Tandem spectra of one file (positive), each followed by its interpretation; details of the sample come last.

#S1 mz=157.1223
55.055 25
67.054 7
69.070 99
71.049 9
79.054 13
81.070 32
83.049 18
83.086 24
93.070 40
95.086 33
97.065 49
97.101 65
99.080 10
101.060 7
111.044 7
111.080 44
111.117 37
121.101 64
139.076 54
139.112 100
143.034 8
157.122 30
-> C9H17O2+; most likely C9H16O2 as [M+H]+. No structure assigned. Class: Lactones. (p = 0.94). It comes off at 1335 s.
Structure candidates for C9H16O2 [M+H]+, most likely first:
  Hept-trans-2-en-1-yl acetate, CCCCC=CCOC(C)=O: 0.03
  hex-2-en-1-yl propanoate, CCCC=CCOC(=O)CC: 0.03
  Delta-nonalactone, CCCCC1CCCC(=O)O1: 0.03
  Allyl hexanoate, C=CCOC(=O)CCCCC: 0.03
  something else: 0.88

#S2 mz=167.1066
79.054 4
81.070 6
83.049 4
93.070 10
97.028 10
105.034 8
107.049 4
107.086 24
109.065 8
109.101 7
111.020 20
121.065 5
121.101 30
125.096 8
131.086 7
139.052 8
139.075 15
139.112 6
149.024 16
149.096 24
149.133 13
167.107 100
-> Composition C10H15O2+; not identified further. (p = 1.00). It comes off at 1294 s.

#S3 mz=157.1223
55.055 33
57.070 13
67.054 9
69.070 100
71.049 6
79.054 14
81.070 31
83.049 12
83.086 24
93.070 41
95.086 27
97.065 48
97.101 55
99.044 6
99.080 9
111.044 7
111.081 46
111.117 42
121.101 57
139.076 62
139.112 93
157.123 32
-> C9H17O2+; most likely C9H16O2 as [M+H]+. No structure assigned. Class: Lactones. (p = 0.94). It comes off at 1314 s.
Structure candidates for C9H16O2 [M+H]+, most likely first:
  Hept-trans-2-en-1-yl acetate, CCCCC=CCOC(C)=O: 0.03
  hex-2-en-1-yl propanoate, CCCC=CCOC(=O)CC: 0.03
  Delta-nonalactone, CCCCC1CCCC(=O)O1: 0.03
  Allyl hexanoate, C=CCOC(=O)CCCCC: 0.03
  something else: 0.88

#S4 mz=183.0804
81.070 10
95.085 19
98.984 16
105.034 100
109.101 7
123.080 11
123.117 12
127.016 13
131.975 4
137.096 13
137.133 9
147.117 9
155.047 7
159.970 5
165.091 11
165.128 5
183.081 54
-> C13H11O+; most likely C13H10O as [M+H]+. No structure assigned. (p = 0.97). It comes off at 1323 s.
Structure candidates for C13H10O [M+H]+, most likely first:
  Benzophenone, O=C(c1ccccc1)c1ccccc1: 0.42
  something else: 0.58

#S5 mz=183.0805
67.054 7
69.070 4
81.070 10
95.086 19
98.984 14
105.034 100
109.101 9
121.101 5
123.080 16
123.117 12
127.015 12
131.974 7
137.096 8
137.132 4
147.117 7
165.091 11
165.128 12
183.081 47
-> C13H11O+; most likely C13H10O as [M+H]+. No structure assigned. (p = 0.98). It comes off at 1302 s.
Structure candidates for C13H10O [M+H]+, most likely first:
  Benzophenone, O=C(c1ccccc1)c1ccccc1: 0.42
  something else: 0.58

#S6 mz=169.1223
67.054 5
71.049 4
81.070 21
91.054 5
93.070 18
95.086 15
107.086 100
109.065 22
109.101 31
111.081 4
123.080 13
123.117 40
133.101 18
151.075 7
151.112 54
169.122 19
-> C10H17O2+; most likely C10H16O2 as [M+H]+. No structure assigned. (p = 0.97). It comes off at 1299 s.

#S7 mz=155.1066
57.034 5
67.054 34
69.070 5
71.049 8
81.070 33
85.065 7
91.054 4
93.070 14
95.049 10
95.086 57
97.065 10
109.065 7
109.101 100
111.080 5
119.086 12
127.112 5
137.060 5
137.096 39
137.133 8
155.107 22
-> C9H15O2+; most likely C9H14O2 as [M+H]+. No structure assigned. (p = 0.82). It comes off at 1328 s.
Structure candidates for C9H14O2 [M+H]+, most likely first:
  5-pent-1-enyloxolan-2-one, CCCC=CC1CCC(=O)O1: 0.18
  something else: 0.82

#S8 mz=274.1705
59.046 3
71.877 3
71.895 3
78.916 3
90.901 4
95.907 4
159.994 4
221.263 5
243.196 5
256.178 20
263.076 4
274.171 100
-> Unassigned. It comes off at 1328 s.

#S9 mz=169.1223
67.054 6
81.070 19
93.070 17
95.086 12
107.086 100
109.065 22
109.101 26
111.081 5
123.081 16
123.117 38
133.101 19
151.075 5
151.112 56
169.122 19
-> C10H17O2+; most likely C10H16O2 as [M+H]+. No structure assigned. (p = 0.96). It comes off at 1320 s.

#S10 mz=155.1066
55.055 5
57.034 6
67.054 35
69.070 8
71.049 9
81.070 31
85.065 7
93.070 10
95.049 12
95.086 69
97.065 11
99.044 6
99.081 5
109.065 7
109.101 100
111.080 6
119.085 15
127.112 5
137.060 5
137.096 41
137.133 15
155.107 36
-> C9H15O2+; most likely C9H14O2 as [M+H]+. No structure assigned. (p = 0.82). It comes off at 1307 s.
Structure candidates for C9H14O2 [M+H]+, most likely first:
  5-pent-1-enyloxolan-2-one, CCCC=CC1CCC(=O)O1: 0.18
  something else: 0.82

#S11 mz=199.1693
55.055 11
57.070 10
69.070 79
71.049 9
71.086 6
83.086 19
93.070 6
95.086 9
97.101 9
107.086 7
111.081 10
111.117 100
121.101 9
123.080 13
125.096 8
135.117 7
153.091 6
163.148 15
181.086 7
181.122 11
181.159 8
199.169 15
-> C12H23O2+; most likely C12H22O2 as [M+H]+. No structure assigned. (p = 0.71). It comes off at 1285 s.

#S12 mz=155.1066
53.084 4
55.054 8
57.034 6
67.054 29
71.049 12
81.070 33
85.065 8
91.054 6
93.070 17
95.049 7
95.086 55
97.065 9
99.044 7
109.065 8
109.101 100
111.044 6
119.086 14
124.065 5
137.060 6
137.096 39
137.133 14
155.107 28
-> C9H15O2+; most likely C9H14O2 as [M+H]+. No structure assigned. (p = 0.81). It comes off at 1349 s.
Structure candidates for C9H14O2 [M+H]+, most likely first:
  5-pent-1-enyloxolan-2-one, CCCC=CC1CCC(=O)O1: 0.18
  something else: 0.82

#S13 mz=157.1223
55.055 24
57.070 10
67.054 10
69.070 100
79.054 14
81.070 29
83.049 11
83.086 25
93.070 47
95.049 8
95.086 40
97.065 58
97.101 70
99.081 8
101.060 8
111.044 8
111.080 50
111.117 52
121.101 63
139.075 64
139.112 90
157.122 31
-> C9H17O2+; most likely C9H16O2 as [M+H]+. No structure assigned. Class: Lactones. (p = 0.94). It comes off at 1293 s.
Structure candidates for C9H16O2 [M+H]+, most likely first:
  Hept-trans-2-en-1-yl acetate, CCCCC=CCOC(C)=O: 0.03
  hex-2-en-1-yl propanoate, CCCC=CCOC(=O)CC: 0.03
  Delta-nonalactone, CCCCC1CCCC(=O)O1: 0.03
  Allyl hexanoate, C=CCOC(=O)CCCCC: 0.03
  something else: 0.88

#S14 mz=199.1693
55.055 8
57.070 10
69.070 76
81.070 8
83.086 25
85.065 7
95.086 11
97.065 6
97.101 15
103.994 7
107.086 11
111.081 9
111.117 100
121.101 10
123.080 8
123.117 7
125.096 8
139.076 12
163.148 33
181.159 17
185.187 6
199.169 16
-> C12H23O2+; most likely C12H22O2 as [M+H]+. No structure assigned. (p = 0.70). It comes off at 1350 s.

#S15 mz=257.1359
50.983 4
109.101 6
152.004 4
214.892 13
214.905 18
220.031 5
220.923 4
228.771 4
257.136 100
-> No confident match or formula. It comes off at 1319 s.

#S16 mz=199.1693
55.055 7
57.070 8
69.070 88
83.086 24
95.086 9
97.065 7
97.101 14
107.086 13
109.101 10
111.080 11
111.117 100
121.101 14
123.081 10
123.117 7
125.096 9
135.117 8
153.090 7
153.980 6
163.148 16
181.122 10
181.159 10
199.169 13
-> C12H23O2+; most likely C12H22O2 as [M+H]+. No structure assigned. (p = 0.70). It comes off at 1307 s.

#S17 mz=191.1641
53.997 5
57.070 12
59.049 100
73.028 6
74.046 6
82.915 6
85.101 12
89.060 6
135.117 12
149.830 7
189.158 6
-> C10H23O3+; most likely C10H22O3 as [M+H]+. No structure assigned. Class: Organooxygen compounds. (p = 0.97). It comes off at 1374 s.

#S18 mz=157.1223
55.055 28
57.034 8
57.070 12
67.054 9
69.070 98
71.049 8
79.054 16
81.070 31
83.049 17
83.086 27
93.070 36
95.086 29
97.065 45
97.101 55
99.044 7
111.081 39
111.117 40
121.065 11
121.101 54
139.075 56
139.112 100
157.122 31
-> C9H17O2+; most likely C9H16O2 as [M+H]+. No structure assigned. Class: Lactones. (p = 0.93). It comes off at 1356 s.
Structure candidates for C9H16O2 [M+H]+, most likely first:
  Hept-trans-2-en-1-yl acetate, CCCCC=CCOC(C)=O: 0.03
  hex-2-en-1-yl propanoate, CCCC=CCOC(=O)CC: 0.03
  Delta-nonalactone, CCCCC1CCCC(=O)O1: 0.03
  Allyl hexanoate, C=CCOC(=O)CCCCC: 0.03
  something else: 0.88

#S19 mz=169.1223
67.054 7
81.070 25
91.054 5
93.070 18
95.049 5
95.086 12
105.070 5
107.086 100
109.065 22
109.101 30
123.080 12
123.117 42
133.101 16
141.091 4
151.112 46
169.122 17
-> C10H17O2+; most likely C10H16O2 as [M+H]+. No structure assigned. (p = 0.96). It comes off at 1341 s.

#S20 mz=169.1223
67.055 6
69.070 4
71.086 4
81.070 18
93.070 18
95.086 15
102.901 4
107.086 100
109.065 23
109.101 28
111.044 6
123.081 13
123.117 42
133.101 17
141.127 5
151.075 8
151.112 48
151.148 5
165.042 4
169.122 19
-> C10H17O2+; most likely C10H16O2 as [M+H]+. No structure assigned. (p = 0.95). It comes off at 1363 s.

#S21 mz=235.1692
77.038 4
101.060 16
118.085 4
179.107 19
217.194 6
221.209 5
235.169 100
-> C15H23O2+; most likely C15H22O2 as [M+H]+. No structure assigned. (p = 0.94). It comes off at 1326 s.
Structure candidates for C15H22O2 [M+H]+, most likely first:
  3,5-Ditert-butyl-4-hydroxybenzaldehyde, CC(C)(C)c1cc(C=O)cc(C(C)(C)C)c1O: 0.35
  3,5-Di-tert-butylsalicylaldehyde, CC(C)(C)c1cc(C=O)c(O)c(C(C)(C)C)c1: 0.07
  something else: 0.58

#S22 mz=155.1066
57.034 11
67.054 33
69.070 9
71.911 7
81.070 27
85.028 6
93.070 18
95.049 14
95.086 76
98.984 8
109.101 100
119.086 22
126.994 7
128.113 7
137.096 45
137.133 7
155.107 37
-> C9H15O2+; most likely C9H14O2 as [M+H]+. No structure assigned. Class: Lactones. (p = 0.94). It comes off at 1370 s.
Structure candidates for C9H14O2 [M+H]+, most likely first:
  Octahydrocoumarin, trans-(-)-, O=C1CCC2CCCCC2O1: 0.17
  5-pent-1-enyloxolan-2-one, CCCC=CC1CCC(=O)O1: 0.17
  5-(3-methylbut-1-enyl)oxolan-2-one, CC(C)C=CC1CCC(=O)O1: 0.05
  5-(2,2-dimethylcyclopropyl)oxolan-2-one, CC1(C)CC1C1CCC(=O)O1: 0.03
  something else: 0.58

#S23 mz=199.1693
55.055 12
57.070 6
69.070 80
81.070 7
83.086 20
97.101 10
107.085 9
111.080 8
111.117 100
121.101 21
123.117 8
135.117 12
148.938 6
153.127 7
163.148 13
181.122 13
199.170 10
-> C12H23O2+; most likely C12H22O2 as [M+H]+. No structure assigned. (p = 0.71). It comes off at 1328 s.

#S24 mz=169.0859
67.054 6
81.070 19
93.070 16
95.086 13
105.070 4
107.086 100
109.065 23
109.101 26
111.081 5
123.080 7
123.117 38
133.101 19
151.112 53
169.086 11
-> C9H13O3+; most likely C9H12O3 as [M+H]+. No structure assigned. (p = 0.91). It comes off at 1298 s.

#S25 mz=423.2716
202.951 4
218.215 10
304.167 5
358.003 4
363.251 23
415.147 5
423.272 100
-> Not annotated. It comes off at 1349 s.

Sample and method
Instrument: Q Exactive HF
Sample: run type: blank; method: positive mode LC-MS/MS, Q Exactive HF
Data set: DOM Interlab-LCMS 2021 - Lab24
